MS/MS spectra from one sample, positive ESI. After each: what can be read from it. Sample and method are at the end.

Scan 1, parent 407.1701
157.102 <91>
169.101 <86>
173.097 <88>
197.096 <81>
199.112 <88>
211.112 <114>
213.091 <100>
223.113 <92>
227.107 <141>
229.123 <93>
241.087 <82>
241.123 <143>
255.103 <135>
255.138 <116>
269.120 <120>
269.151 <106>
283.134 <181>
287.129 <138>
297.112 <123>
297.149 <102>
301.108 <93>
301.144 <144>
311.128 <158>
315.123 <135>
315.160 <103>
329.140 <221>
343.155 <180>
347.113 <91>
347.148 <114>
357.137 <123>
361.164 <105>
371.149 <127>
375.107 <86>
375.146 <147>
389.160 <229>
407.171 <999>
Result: The ion is C21H27O8+. tR 6.2 min.
Peak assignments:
  157.102 C12H13+
  169.101 C13H13+
  173.097 C12H13O+
  197.096 C14H13O+
  199.112 C14H15O+
  211.112 C15H15O+
  213.091 C14H13O2+
  223.113 C16H15O+
  227.107 C15H15O2+
  229.123 C15H17O2+
  241.087 C15H13O3+
  241.123 C16H17O2+
  255.138 C17H19O2+
  283.134 C18H19O3+
  287.129 C17H19O4+
  297.112 C18H17O4+
  297.149 C19H21O3+
  301.108 C17H17O5+
  301.144 C18H21O4+
  311.128 C19H19O4+ (loss of C2H8O4)
  315.123 C18H19O5+ (loss of C3H8O3)
  315.160 C19H23O4+ (loss of C2H4O4)
  329.140 C19H21O5+ (loss of C2H6O3)
  343.155 C20H23O5+ (loss of CH2O2 + H2O)
  347.113 C18H19O7+ (loss of C3H8O)
  361.164 C20H25O6+ (loss of CH2O2)
  371.149 C21H23O6+ (loss of 2 H2O)
  375.146 C20H23O7+ (loss of CH4O)
  389.160 C21H25O7+ (loss of H2O)
  407.171 C21H27O8+ (precursor)

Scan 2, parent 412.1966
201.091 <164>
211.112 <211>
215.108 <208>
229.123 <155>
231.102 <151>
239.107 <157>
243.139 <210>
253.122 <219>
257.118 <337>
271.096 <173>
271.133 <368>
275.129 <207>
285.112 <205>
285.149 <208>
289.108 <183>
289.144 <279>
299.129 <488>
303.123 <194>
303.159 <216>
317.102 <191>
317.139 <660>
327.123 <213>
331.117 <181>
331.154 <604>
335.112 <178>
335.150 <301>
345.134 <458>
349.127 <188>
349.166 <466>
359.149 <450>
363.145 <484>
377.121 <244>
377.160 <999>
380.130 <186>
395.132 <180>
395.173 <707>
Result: Likely formula C20H26O8 ([M+NH4]+, ion C20H30NO8+). tR 6.2 min.
Peak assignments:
  201.091 C13H13O2+
  211.112 C15H15O+
  229.123 C15H17O2+
  231.102 C14H15O3+
  243.139 C16H19O2+
  253.122 C17H17O2+
  271.133 C17H19O3+
  275.129 C16H19O4+
  285.112 C17H17O4+
  285.149 C18H21O3+
  289.144 C17H21O4+
  299.129 C18H19O4+
  303.123 C17H19O5+
  303.159 C18H23O4+
  317.102 C17H17O6+ (loss of C3H13NO2)
  317.139 C18H21O5+ (loss of C2H9NO3)
  327.123 C19H19O5+ (loss of CH11NO3)
  331.117 C18H19O6+ (loss of C2H11NO2)
  331.154 C19H23O5+ (loss of CH7NO3)
  335.112 C17H19O7+ (loss of C3H11NO)
  335.150 C18H23O6+ (loss of C2H7NO2)
  345.134 C19H21O6+ (loss of CH9NO2)
  349.166 C19H25O6+ (loss of CH5NO2)
  359.149 C20H23O6+ (loss of 2 H2O + NH3)
  363.145 C19H23O7+ (loss of CH7NO)
  377.160 C20H25O7+ (loss of H2O + NH3)

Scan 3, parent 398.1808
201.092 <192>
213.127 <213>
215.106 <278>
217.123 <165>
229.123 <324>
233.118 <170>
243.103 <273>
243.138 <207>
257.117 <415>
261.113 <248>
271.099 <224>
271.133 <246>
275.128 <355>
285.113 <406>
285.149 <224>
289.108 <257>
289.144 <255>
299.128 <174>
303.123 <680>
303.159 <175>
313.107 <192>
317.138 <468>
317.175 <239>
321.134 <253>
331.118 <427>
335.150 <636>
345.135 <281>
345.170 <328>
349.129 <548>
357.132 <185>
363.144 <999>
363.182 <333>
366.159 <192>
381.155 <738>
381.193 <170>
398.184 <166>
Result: Likely formula C19H24O8 ([M+NH4]+, ion C19H28NO8+). tR 6.2 min.
Peak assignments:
  201.092 C13H13O2+
  213.127 C15H17O+
  215.106 C14H15O2+
  217.123 C14H17O2+
  229.123 C15H17O2+
  233.118 C14H17O3+
  243.138 C16H19O2+
  257.117 C16H17O3+
  261.113 C15H17O4+
  271.133 C17H19O3+
  275.128 C16H19O4+
  285.113 C17H17O4+
  285.149 C18H21O3+
  289.108 C16H17O5+
  289.144 C17H21O4+
  299.128 C18H19O4+ (loss of CH9NO4)
  303.123 C17H19O5+ (loss of C2H9NO3)
  303.159 C18H23O4+ (loss of CH5NO4)
  313.107 C18H17O5+ (loss of CH11NO3)
  317.138 C18H21O5+ (loss of CH7NO3)
  321.134 C17H21O6+ (loss of C2H7NO2)
  331.118 C18H19O6+ (loss of CH9NO2)
  335.150 C18H23O6+ (loss of CH5NO2)
  345.135 C19H21O6+ (loss of 2 H2O + NH3)
  349.129 C18H21O7+ (loss of CH7NO)
  363.144 C19H23O7+ (loss of H2O + NH3)
  381.155 C19H25O8+ (loss of NH3)
  398.184 C19H28NO8+ (precursor)

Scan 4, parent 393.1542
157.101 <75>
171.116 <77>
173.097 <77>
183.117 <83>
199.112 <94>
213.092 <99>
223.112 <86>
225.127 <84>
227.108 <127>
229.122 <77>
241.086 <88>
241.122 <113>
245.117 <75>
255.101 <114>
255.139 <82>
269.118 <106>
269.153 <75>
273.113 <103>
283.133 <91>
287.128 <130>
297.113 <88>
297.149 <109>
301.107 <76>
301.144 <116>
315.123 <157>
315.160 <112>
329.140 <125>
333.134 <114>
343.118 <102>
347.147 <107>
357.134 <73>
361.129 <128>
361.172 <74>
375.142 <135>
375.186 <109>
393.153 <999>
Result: Likely formula C20H24O8 ([M+H]+, ion C20H25O8+). tR 6.2 min.
Peak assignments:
  157.101 C12H13+
  171.116 C13H15+
  173.097 C12H13O+
  183.117 C14H15+
  199.112 C14H15O+
  223.112 C16H15O+
  225.127 C16H17O+
  227.108 C15H15O2+
  229.122 C15H17O2+
  241.086 C15H13O3+
  241.122 C16H17O2+
  245.117 C15H17O3+
  255.101 C16H15O3+
  269.118 C17H17O3+
  273.113 C16H17O4+
  283.133 C18H19O3+
  287.128 C17H19O4+
  297.113 C18H17O4+ (loss of C2H8O4)
  297.149 C19H21O3+ (loss of CH4O5)
  301.107 C17H17O5+ (loss of C3H8O3)
  301.144 C18H21O4+ (loss of C2H4O4)
  315.123 C18H19O5+ (loss of C2H6O3)
  315.160 C19H23O4+ (loss of CH2O4)
  333.134 C18H21O6+ (loss of C2H4O2)
  343.118 C19H19O6+ (loss of CH6O2)
  357.134 C20H21O6+ (loss of 2 H2O)
  361.129 C19H21O7+ (loss of CH4O)
  393.153 C20H25O8+ (precursor)

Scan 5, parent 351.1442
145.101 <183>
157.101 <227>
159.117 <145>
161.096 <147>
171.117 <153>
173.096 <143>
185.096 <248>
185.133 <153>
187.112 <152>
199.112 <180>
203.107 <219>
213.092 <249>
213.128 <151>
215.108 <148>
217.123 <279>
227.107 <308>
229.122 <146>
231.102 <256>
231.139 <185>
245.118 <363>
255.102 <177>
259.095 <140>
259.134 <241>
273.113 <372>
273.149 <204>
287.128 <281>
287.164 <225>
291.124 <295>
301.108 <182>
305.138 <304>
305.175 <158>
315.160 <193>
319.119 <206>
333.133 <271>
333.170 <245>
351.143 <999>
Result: The ion is C18H23O7+. tR 6.2 min.
Peak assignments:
  145.101 C11H13+
  157.101 C12H13+
  159.117 C12H15+
  161.096 C11H13O+
  171.117 C13H15+
  173.096 C12H13O+
  185.096 C13H13O+
  185.133 C14H17+
  187.112 C13H15O+
  199.112 C14H15O+
  203.107 C13H15O2+
  213.092 C14H13O2+
  213.128 C15H17O+
  217.123 C14H17O2+
  227.107 C15H15O2+
  229.122 C15H17O2+
  231.102 C14H15O3+
  231.139 C15H19O2+
  245.118 C15H17O3+
  255.102 C16H15O3+ (loss of C2H8O4)
  259.134 C16H19O3+ (loss of C2H4O4)
  273.113 C16H17O4+ (loss of C2H6O3)
  273.149 C17H21O3+ (loss of CH2O4)
  287.128 C17H19O4+ (loss of CH2O2 + H2O)
  291.124 C16H19O5+ (loss of C2H4O2)
  301.108 C17H17O5+ (loss of CH6O2)
  305.138 C17H21O5+ (loss of CH2O2)
  319.119 C17H19O6+ (loss of CH4O)
  333.133 C18H21O6+ (loss of H2O)
  351.143 C18H23O7+ (precursor)

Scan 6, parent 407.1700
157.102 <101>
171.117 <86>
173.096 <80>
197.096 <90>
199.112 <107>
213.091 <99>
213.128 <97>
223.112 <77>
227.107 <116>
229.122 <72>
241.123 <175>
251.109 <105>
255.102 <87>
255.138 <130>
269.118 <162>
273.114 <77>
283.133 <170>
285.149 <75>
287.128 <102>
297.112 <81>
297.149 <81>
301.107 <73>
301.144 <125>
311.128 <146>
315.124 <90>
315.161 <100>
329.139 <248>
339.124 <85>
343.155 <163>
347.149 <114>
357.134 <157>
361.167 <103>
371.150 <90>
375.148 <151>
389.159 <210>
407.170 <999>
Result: Likely formula C21H26O8 ([M+H]+, ion C21H27O8+). tR 6.3 min.
Peak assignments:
  157.102 C12H13+
  171.117 C13H15+
  173.096 C12H13O+
  197.096 C14H13O+
  199.112 C14H15O+
  213.091 C14H13O2+
  213.128 C15H17O+
  223.112 C16H15O+
  227.107 C15H15O2+
  229.122 C15H17O2+
  241.123 C16H17O2+
  255.102 C16H15O3+
  255.138 C17H19O2+
  269.118 C17H17O3+
  283.133 C18H19O3+
  285.149 C18H21O3+
  287.128 C17H19O4+
  297.112 C18H17O4+
  297.149 C19H21O3+
  301.107 C17H17O5+
  301.144 C18H21O4+
  311.128 C19H19O4+ (loss of C2H8O4)
  315.124 C18H19O5+ (loss of C3H8O3)
  329.139 C19H21O5+ (loss of C2H6O3)
  339.124 C20H19O5+ (loss of CH8O3)
  343.155 C20H23O5+ (loss of CH2O2 + H2O)
  347.149 C19H23O6+ (loss of C2H4O2)
  357.134 C20H21O6+ (loss of CH6O2)
  371.150 C21H23O6+ (loss of 2 H2O)
  389.159 C21H25O7+ (loss of H2O)
  407.170 C21H27O8+ (precursor)

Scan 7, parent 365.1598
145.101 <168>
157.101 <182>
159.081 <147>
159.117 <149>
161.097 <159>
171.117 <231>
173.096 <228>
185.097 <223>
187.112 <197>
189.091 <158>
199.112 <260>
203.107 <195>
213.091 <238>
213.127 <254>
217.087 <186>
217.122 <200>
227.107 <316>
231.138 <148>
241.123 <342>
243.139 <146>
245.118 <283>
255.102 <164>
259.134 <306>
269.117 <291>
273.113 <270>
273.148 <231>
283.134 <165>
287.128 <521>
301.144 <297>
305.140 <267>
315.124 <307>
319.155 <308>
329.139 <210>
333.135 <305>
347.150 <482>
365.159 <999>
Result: The ion is C19H25O7+. tR 6.3 min.
Peak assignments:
  145.101 C11H13+
  157.101 C12H13+
  159.081 C11H11O+
  159.117 C12H15+
  161.097 C11H13O+
  171.117 C13H15+
  173.096 C12H13O+
  185.097 C13H13O+
  187.112 C13H15O+
  189.091 C12H13O2+
  199.112 C14H15O+
  203.107 C13H15O2+
  213.091 C14H13O2+
  213.127 C15H17O+
  217.087 C13H13O3+
  217.122 C14H17O2+
  227.107 C15H15O2+
  231.138 C15H19O2+
  241.123 C16H17O2+
  243.139 C16H19O2+
  245.118 C15H17O3+
  255.102 C16H15O3+
  259.134 C16H19O3+
  269.117 C17H17O3+ (loss of C2H8O4)
  273.113 C16H17O4+ (loss of C3H8O3)
  273.148 C17H21O3+ (loss of C2H4O4)
  283.134 C18H19O3+ (loss of CH6O4)
  287.128 C17H19O4+ (loss of C2H6O3)
  301.144 C18H21O4+ (loss of CH2O2 + H2O)
  305.140 C17H21O5+ (loss of C2H4O2)
  315.124 C18H19O5+ (loss of CH6O2)
  319.155 C18H23O5+ (loss of CH2O2)
  329.139 C19H21O5+ (loss of 2 H2O)
  347.150 C19H23O6+ (loss of H2O)
  365.159 C19H25O7+ (precursor)

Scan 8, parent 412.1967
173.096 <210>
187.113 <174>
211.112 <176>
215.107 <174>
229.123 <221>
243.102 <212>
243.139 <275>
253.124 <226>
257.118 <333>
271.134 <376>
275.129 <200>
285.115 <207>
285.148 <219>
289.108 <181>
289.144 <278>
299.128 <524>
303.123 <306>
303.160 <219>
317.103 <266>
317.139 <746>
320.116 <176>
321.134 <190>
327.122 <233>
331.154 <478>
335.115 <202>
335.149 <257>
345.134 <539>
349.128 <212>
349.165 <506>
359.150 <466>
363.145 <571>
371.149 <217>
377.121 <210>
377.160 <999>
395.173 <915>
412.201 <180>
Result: Likely formula C20H26O8 ([M+NH4]+, ion C20H30NO8+). tR 6.3 min.
Peak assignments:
  173.096 C12H13O+
  187.113 C13H15O+
  211.112 C15H15O+
  215.107 C14H15O2+
  229.123 C15H17O2+
  243.139 C16H19O2+
  253.124 C17H17O2+
  271.134 C17H19O3+
  275.129 C16H19O4+
  289.144 C17H21O4+
  299.128 C18H19O4+
  303.123 C17H19O5+
  303.160 C18H23O4+
  317.103 C17H17O6+ (loss of C3H13NO2)
  317.139 C18H21O5+ (loss of C2H9NO3)
  321.134 C17H21O6+ (loss of C3H9NO2)
  331.154 C19H23O5+ (loss of CH7NO3)
  335.149 C18H23O6+ (loss of C2H7NO2)
  345.134 C19H21O6+ (loss of CH9NO2)
  349.128 C18H21O7+ (loss of C2H9NO)
  349.165 C19H25O6+ (loss of CH5NO2)
  359.150 C20H23O6+ (loss of 2 H2O + NH3)
  363.145 C19H23O7+ (loss of CH7NO)
  377.160 C20H25O7+ (loss of H2O + NH3)
  412.201 C20H30NO8+ (precursor)

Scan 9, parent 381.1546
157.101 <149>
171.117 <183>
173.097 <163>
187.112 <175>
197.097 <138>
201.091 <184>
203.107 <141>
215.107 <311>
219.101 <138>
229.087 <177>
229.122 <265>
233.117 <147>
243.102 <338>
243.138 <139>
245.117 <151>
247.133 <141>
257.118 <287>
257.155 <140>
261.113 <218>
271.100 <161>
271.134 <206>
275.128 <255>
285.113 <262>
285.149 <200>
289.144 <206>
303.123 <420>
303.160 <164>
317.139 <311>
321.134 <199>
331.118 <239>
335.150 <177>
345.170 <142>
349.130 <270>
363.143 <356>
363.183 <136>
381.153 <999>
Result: The ion is C19H25O8+. tR 6.3 min.
Peak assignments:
  157.101 C12H13+
  171.117 C13H15+
  173.097 C12H13O+
  187.112 C13H15O+
  197.097 C14H13O+
  201.091 C13H13O2+
  203.107 C13H15O2+
  215.107 C14H15O2+
  219.101 C13H15O3+
  229.087 C14H13O3+
  229.122 C15H17O2+
  233.117 C14H17O3+
  243.102 C15H15O3+
  243.138 C16H19O2+
  245.117 C15H17O3+
  247.133 C15H19O3+
  257.118 C16H17O3+
  261.113 C15H17O4+
  271.134 C17H19O3+
  275.128 C16H19O4+
  285.113 C17H17O4+ (loss of C2H8O4)
  285.149 C18H21O3+ (loss of CH4O5)
  289.144 C17H21O4+ (loss of C2H4O4)
  303.123 C17H19O5+ (loss of C2H6O3)
  303.160 C18H23O4+ (loss of CH2O4)
  317.139 C18H21O5+ (loss of CH2O2 + H2O)
  321.134 C17H21O6+ (loss of C2H4O2)
  331.118 C18H19O6+ (loss of CH6O2)
  335.150 C18H23O6+ (loss of CH2O2)
  349.130 C18H21O7+ (loss of CH4O)
  363.143 C19H23O7+ (loss of H2O)
  381.153 C19H25O8+ (precursor)

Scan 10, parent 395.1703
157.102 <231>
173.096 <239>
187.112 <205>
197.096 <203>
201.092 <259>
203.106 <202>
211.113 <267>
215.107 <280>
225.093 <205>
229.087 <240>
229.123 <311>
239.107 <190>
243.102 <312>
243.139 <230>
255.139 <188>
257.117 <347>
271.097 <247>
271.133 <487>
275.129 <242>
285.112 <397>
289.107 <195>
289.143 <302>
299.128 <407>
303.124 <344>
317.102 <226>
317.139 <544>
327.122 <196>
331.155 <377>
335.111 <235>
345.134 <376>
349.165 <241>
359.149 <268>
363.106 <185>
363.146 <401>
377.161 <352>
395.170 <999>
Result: The ion is C20H27O8+. tR 6.3 min.
Peak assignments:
  157.102 C12H13+
  173.096 C12H13O+
  187.112 C13H15O+
  197.096 C14H13O+
  201.092 C13H13O2+
  211.113 C15H15O+
  215.107 C14H15O2+
  229.087 C14H13O3+
  229.123 C15H17O2+
  243.102 C15H15O3+
  243.139 C16H19O2+
  255.139 C17H19O2+
  257.117 C16H17O3+
  271.133 C17H19O3+
  275.129 C16H19O4+
  285.112 C17H17O4+
  289.107 C16H17O5+
  289.143 C17H21O4+
  299.128 C18H19O4+ (loss of C2H8O4)
  303.124 C17H19O5+ (loss of C3H8O3)
  317.102 C17H17O6+ (loss of C3H10O2)
  317.139 C18H21O5+ (loss of C2H6O3)
  327.122 C19H19O5+ (loss of CH8O3)
  331.155 C19H23O5+ (loss of CH2O2 + H2O)
  345.134 C19H21O6+ (loss of CH6O2)
  349.165 C19H25O6+ (loss of CH2O2)
  359.149 C20H23O6+ (loss of 2 H2O)
  377.161 C20H25O7+ (loss of H2O)
  395.170 C20H27O8+ (precursor)

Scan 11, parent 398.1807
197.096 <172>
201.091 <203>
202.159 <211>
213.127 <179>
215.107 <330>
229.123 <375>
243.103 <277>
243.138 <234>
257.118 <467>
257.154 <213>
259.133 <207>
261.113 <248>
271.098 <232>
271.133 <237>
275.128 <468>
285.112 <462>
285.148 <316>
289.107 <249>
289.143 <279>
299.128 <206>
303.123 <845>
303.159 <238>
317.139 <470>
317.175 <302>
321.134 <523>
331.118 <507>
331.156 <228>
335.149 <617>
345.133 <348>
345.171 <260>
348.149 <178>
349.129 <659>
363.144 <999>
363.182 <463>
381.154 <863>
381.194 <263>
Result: The ion is C19H28NO8+. tR 6.3 min.
Peak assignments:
  197.096 C14H13O+
  201.091 C13H13O2+
  202.159 C14H20N+
  213.127 C15H17O+
  215.107 C14H15O2+
  229.123 C15H17O2+
  243.138 C16H19O2+
  257.118 C16H17O3+
  257.154 C17H21O2+
  259.133 C16H19O3+
  261.113 C15H17O4+
  271.133 C17H19O3+
  275.128 C16H19O4+
  285.112 C17H17O4+
  285.148 C18H21O3+
  289.107 C16H17O5+
  289.143 C17H21O4+
  299.128 C18H19O4+ (loss of CH9NO4)
  303.123 C17H19O5+ (loss of C2H9NO3)
  303.159 C18H23O4+ (loss of CH5NO4)
  317.139 C18H21O5+ (loss of CH7NO3)
  321.134 C17H21O6+ (loss of C2H7NO2)
  331.118 C18H19O6+ (loss of CH9NO2)
  335.149 C18H23O6+ (loss of CH5NO2)
  345.133 C19H21O6+ (loss of 2 H2O + NH3)
  349.129 C18H21O7+ (loss of CH7NO)
  363.144 C19H23O7+ (loss of H2O + NH3)
  381.154 C19H25O8+ (loss of NH3)

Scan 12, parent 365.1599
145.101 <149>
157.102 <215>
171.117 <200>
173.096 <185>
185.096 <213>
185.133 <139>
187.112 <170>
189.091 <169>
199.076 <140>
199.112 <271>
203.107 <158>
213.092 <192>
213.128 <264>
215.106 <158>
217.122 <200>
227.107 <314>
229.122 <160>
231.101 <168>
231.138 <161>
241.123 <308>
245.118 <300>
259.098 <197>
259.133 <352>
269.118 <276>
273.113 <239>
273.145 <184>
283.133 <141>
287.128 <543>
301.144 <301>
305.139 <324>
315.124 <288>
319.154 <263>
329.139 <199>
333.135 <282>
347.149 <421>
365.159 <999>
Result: The ion is C19H25O7+. tR 6.4 min.
Peak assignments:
  145.101 C11H13+
  157.102 C12H13+
  171.117 C13H15+
  173.096 C12H13O+
  185.096 C13H13O+
  185.133 C14H17+
  187.112 C13H15O+
  189.091 C12H13O2+
  199.076 C13H11O2+
  199.112 C14H15O+
  203.107 C13H15O2+
  213.092 C14H13O2+
  213.128 C15H17O+
  215.106 C14H15O2+
  217.122 C14H17O2+
  227.107 C15H15O2+
  229.122 C15H17O2+
  231.101 C14H15O3+
  231.138 C15H19O2+
  241.123 C16H17O2+
  245.118 C15H17O3+
  259.098 C15H15O4+
  259.133 C16H19O3+
  269.118 C17H17O3+ (loss of C2H8O4)
  273.113 C16H17O4+ (loss of C3H8O3)
  283.133 C18H19O3+ (loss of CH6O4)
  287.128 C17H19O4+ (loss of C2H6O3)
  301.144 C18H21O4+ (loss of CH2O2 + H2O)
  305.139 C17H21O5+ (loss of C2H4O2)
  315.124 C18H19O5+ (loss of CH6O2)
  319.154 C18H23O5+ (loss of CH2O2)
  329.139 C19H21O5+ (loss of 2 H2O)
  333.135 C18H21O6+ (loss of CH4O)
  347.149 C19H23O6+ (loss of H2O)
  365.159 C19H25O7+ (precursor)

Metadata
Source given for the study: environmental samples
Instrument: Q Exactive
This injection: extract: solid phase extraction (PPL), methanol; method: C18 reverse phase, Q Exactive, positive ESI; material: dissolved organic matter from seawater (PPL extract); setting: Station M
Data set: Lab ETNP 2017 and 2018
Tags: DOM, marine metabolomes
Repository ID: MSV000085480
